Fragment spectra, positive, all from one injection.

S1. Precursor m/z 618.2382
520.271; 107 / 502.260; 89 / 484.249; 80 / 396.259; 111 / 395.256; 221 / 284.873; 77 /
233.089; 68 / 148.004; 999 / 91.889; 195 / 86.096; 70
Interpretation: Ion C26H45NNaO10S2+, likely [M+Na]+ of C26H45NO10S2; structure open. Likely class: Steroids and steroid derivatives. Observed at 3.4 min.
Annotated peaks: 520.271 = C26H43NNaO6S+ (loss of H2O4S) | 148.004 = C2H7NNaO3S+ | 86.096 = C5H12N+
Chance of each structure for C26H45NO10S2 [M+Na]+: 0.09 3-Sulfocholyltaurine, CC(CCC(=O)NCCS(=O)(=O)O)C1CCC2C3C(O)CC4CC(OS(=O)(=O)O)CCC4(C)C3CC(O)C12C | 0.05 CC(CCC(=O)NCCS(=O)(=O)O)C1CCC2C3C(OS(=O)(=O)O)C(O)C4CC(O)CCC4(C)C3CCC12C | 0.03 CC(CCC(=O)NCCS(=O)(=O)O)C1CCC2C3C(OS(=O)(=O)O)CC4CC(O)CCC4(C)C3CC(O)C12C | 0.83 something else

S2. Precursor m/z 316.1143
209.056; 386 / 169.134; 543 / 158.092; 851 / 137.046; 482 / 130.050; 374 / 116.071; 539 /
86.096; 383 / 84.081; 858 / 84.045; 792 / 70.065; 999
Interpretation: Best ion formula, uncertain: C12H18N3O7+. Observed at 0.4 min.
Annotated peaks: 209.056 = C9H9N2O4+ | 169.134 = C9H17N2O+ | 158.092 = C6H12N3O2+ | 130.050 = C5H8NO3+ | 116.071 = C5H10NO2+ | 86.096 = C5H12N+ | 84.081 = C5H10N+ | 84.045 = C4H6NO+ | 70.065 = C4H8N+

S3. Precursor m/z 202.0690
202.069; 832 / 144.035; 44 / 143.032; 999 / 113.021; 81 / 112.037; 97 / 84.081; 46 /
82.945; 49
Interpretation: Ion C6H13NNaO5+, likely [M+Na]+ of C6H13NO5; structure open. Likely class: Organooxygen compounds. Observed at 0.2 min.
Annotated peaks: 202.069 = C6H13NNaO5+ precursor | 143.032 = C4H8NaO4+ (loss of C2H5NO) | 113.021 = C3H6NaO3+ (loss of C3H7NO2) | 112.037 = C3H7NNaO2+ (loss of C3H6O3) | 84.081 = C5H10N+

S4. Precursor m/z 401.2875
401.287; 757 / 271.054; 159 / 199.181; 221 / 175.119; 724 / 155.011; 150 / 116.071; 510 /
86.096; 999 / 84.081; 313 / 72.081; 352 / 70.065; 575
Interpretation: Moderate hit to leucylisoleucylarginine, CCC(C)C(NC(=O)C(N)CC(C)C)C(=O)NC(CCCN=C(N)N)C(=O)O; C18H36N6O4 as [M+H]+. The formula is firmer than the structure. Observed at 0.5 min.
Annotated peaks: 401.287 = C18H37N6O4+ precursor | 199.181 = C11H23N2O+ | 175.119 = C6H15N4O2+ | 116.071 = C5H10NO2+ | 86.096 = C5H12N+ | 84.081 = C5H10N+ | 72.081 = C4H10N+ | 70.065 = C4H8N+

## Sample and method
Species: Mus musculus
MS platform: Q Exactive
Material: feces
Treatment: mono-colonized with Neisseria mucosa
Project: Mono-Colonized GF Reporter Mice
Accession: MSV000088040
